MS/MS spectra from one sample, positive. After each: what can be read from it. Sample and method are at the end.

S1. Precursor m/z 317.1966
135.080 100 C9H11O+
111.044 44 C6H7O2+
167.107 41 C10H15O2+
129.055 36 C6H9O3+
101.060 33 C5H9O2+
153.127 26 C10H17O+
147.065 21 C6H11O4+
171.138 19 C10H19O2+
135.117 19 C10H15+
83.049 19 C5H7O+
121.101 13 C9H13+
69.070 12 C5H9+
281.173 9 C16H25O4+
95.086 9 C7H11+
81.070 9 C6H9+
55.054 8 C4H7+
93.070 8 C7H9+
97.065 8 C6H9O+
109.101 7 C8H13+
107.086 7 C8H11+
72.081 6
149.096 6 C10H13O+
123.117 6 C9H15+
111.080 5 C7H11O+
109.065 4 C7H9O+
151.112 4
99.081 4
71.049 4
-> Ion C16H29O6+, likely [M+H]+ of C16H28O6; structure open. It comes off at 5.9 min.

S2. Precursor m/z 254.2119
254.211 100 precursor
208.206 25 C14H26N+
95.086 23 C7H11+
109.101 17 C8H13+
81.070 15 C6H9+
69.070 14 C5H9+
191.179 13 C14H23+
135.117 12 C10H15+
152.143 12 C10H18N+
83.086 11 C6H11+
121.101 11 C9H13+
226.216 10 C14H28NO+
237.185 9 C15H25O2+
67.054 8 C5H7+
97.101 8 C7H13+
57.070 8 C4H9+
138.128 8 C9H16N+
107.086 7 C8H11+
209.190 7 C14H25O+
166.159 7 C11H20N+
71.086 6 C5H11+
93.070 6 C7H9+
124.112 5 C8H14N+
123.117 5 C9H15+
149.132 5 C11H17+
85.101 4 C6H13+
55.054 4 C4H7+
201.163 4 C15H21+
-> Composition C15H28NO2+; not identified further. Another ion of the same compound would help confirm this. It comes off at 6.1 min.

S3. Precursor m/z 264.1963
205.122 100 C13H17O2+
223.133 79
59.049 54 C3H7O+
264.197 18 precursor
115.076 14 C6H11O2+
115.112 12 C7H15O+
72.081 8 C4H10N+
57.070 7 C4H9+
145.101 6 C11H13+
58.065 6 C3H8N+
247.190 5
105.070 4 C8H9+
173.154 3
-> Composition C16H26NO2+; not identified further. It comes off at 6.3 min.

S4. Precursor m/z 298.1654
298.165 100 precursor
165.091 52 C10H13O2+
240.123 45 C12H18NO4+
193.122 34 C12H17O2+
151.112 26 C10H15O+
166.099 19 C10H14O2+•
175.112 19 C12H15O+
147.117 16 C11H15+
121.101 11 C9H13+
137.060 11 C8H9O2+
223.133 11 C13H19O3+
110.036 8 C6H6O2+•
107.086 7 C8H11+
137.096 6 C9H13O+
113.096 6 C7H13O+
251.164 5
194.130 5 C12H18O2+•
93.070 5 C7H9+
149.133 5 C11H17+
121.065 4 C8H9O+
139.075 4 C8H11O2+
151.076 4 C9H11O2+
163.112 3 C11H15O+
205.122 3 C13H17O2+
233.154 3
123.080 2 C8H11O+
165.127 2 C11H17O+
95.086 2 C7H11+
-> Composition C15H24NO5+; not identified further. It comes off at 6.3 min.

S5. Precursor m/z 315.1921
298.165 100 C15H24NO5+
240.123 24 C12H18NO4+
165.091 22 C10H13O2+
193.122 17 C12H17O2+
151.112 10 C10H15O+
175.112 8 C12H15O+
223.133 7 C13H19O3+
166.099 7
121.101 6 C9H13+
251.165 6
137.060 6 C8H9O2+
147.117 5 C11H15+
205.122 5 C13H17O2+
93.070 4
315.195 4 precursor
121.065 3
233.154 3
137.096 3
-> Ion C15H27N2O5+, likely [M+NH4]+ of C15H23NO5; structure open. It comes off at 6.4 min.

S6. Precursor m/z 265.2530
247.242 100 C18H31+
95.086 72 C7H11+
109.101 54 C8H13+
81.070 47 C6H9+
83.086 35 C6H11+
121.101 35 C9H13+
135.117 33 C10H15+
163.148 29 C12H19+
69.070 27 C5H9+
149.132 26 C11H17+
123.117 24 C9H15+
97.101 23 C7H13+
191.179 23 C14H23+
107.086 22 C8H11+
137.132 20 C10H17+
265.252 20 precursor
177.164 16 C13H21+
57.070 15 C4H9+
93.070 12 C7H9+
151.148 12 C11H19+
165.164 12 C12H21+
111.117 10 C8H15+
55.054 9 C4H7+
182.902 9
71.086 8 C5H11+
67.054 8 C5H7+
139.111 7 C9H15O+
113.096 6
-> C18H34O2, seen as [M+H-H2O]+: FA 18:1. The chain is known only by its carbons and double bonds. (fatty acid). It comes off at 6.7 min.

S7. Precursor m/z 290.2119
273.185 100 C18H25O2+
189.128 45 C13H17O+
169.086 38
74.096 23
255.175 20 C18H23O+
290.215 15
231.175 14 C16H23O+
127.075 11 C7H11O2+
119.049 11 C8H7O+
124.076 9
273.136 8
109.101 8 C8H13+
85.065 8 C5H9O+
109.065 8 C7H9O+
139.111 8
191.144 7 C13H19O+
95.085 7 C7H11+
175.111 7 C12H15O+
81.070 7 C6H9+
157.102 7 C12H13+
99.081 6 C6H11O+
83.049 6 C5H7O+
101.060 6 C5H9O2+
167.107 6 C10H15O2+
227.126 5
121.101 5 C9H13+
97.065 5 C6H9O+
185.118 5
-> Composition C18H28NO2+; not identified further. It comes off at 6.7 min.

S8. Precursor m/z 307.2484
89.060 100 C4H9O2+
195.122 46 C8H19O5+
133.086 40 C6H13O3+
71.086 29 C5H11+
73.065 25 C4H9O+
57.070 24 C4H9+
107.071 10 C4H11O3+
74.068 7
177.112 7 C8H17O4+
151.097 7 C6H15O4+
249.183 4
123.117 4 C9H15+
81.070 4 C6H9+
109.101 4
145.122 4
69.070 3
95.086 3
121.101 3
219.139 3
-> Ion C16H35O5+, likely [M+H]+ of C16H34O5; structure open. Likely class: Organooxygen compounds. It comes off at 6.9 min.
Candidates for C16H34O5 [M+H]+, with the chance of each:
CCCCCCCCOCCOCCOCCOCCO (0.42)
none of these (0.58)

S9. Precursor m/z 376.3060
135.117 100 C10H15+
151.096 57 C6H15O4+
191.179 54 C14H23+
95.086 42 C7H11+
89.060 30
109.101 27 C8H13+
107.086 27 C8H11+
121.101 25 C9H13+
153.127 25 C10H17O+
83.086 22 C6H11+
74.096 21
97.065 15 C6H9O+
133.086 14
149.132 13 C11H17+
93.070 12 C7H9+
69.070 11 C5H9+
57.070 10 C4H9+
209.190 10
125.096 7 C8H13O+
59.049 6 C3H7O+
55.054 5 C4H7+
111.081 5 C7H11O+
67.054 5 C5H7+
119.085 5 C9H11+
123.117 4 C9H15+
75.100 4
97.101 4
81.070 3
-> Composition C20H42NO5+; not identified further. It comes off at 7.0 min.

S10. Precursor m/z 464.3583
135.117 100 C10H15+
195.123 65 C8H19O5+
89.060 52
191.179 51 C14H23+
239.149 42 C10H23O6+
74.096 31
133.086 30
121.101 25 C9H13+
107.086 23 C8H11+
151.097 22 C6H15O4+
130.159 19
95.086 17 C7H11+
83.086 17 C6H11+
93.070 15 C7H9+
149.133 11 C11H17+
109.101 11 C8H13+
153.128 10 C10H17O+
69.070 10 C5H9+
57.070 8 C4H9+
209.190 8 C14H25O+
177.112 7
97.065 7 C6H9O+
125.096 6 C8H13O+
119.086 6 C9H11+
137.132 5 C10H17+
59.049 5 C3H7O+
99.044 4
55.054 3
-> Composition C24H50NO7+; not identified further. It comes off at 7.1 min.

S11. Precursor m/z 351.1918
182.045 100 C8H8NO4+
351.189 40 precursor
170.154 34 C10H20NO+
151.112 30 C10H15O+
153.127 18 C10H17O+
151.097 13 C6H15O4+
89.060 12
135.117 11 C10H15+
123.117 10 C9H15+
95.086 8 C7H11+
57.070 7 C4H9+
123.080 7 C8H11O+
97.065 7 C6H9O+
81.070 6 C6H9+
109.101 6 C8H13+
107.086 6 C8H11+
69.070 6 C5H9+
71.086 6 C5H11+
93.070 5 C7H9+
101.060 4 C5H9O2+
85.101 4
114.092 4
-> Ion C18H27N2O5+, likely [M+H]+ of C18H26N2O5; structure open. It comes off at 7.3 min.
Candidates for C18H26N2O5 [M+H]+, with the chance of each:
COc1cc(CNC(=O)CCCCC=CC(C)C)cc([N+](=O)[O-])c1O (in silico) (0.10)
none of these (0.90)

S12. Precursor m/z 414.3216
271.154 100 C14H23O5+
121.065 51 C8H9O+
89.060 50
71.086 40 C5H11+
165.091 36 C10H13O2+
85.101 26 C6H13+
133.086 23
57.070 19 C4H9+
397.295 13 C23H41O5+
74.096 10
209.117 9 C12H17O3+
177.112 6
130.159 6
291.232 5
247.206 5
147.080 5 C10H11O+
93.070 5 C7H9+
183.101 4
-> Composition C23H44NO5+; not identified further. It comes off at 9.0 min.

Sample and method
Species named by the depositors: Cyanobacteria
Mass spectrometer: Q Exactive
Preparation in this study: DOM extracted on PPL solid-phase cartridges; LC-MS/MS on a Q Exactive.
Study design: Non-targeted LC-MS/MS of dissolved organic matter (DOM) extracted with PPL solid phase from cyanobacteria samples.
Extract: PPL solid phase extraction
Material: dissolved organic matter PPL extract
Study: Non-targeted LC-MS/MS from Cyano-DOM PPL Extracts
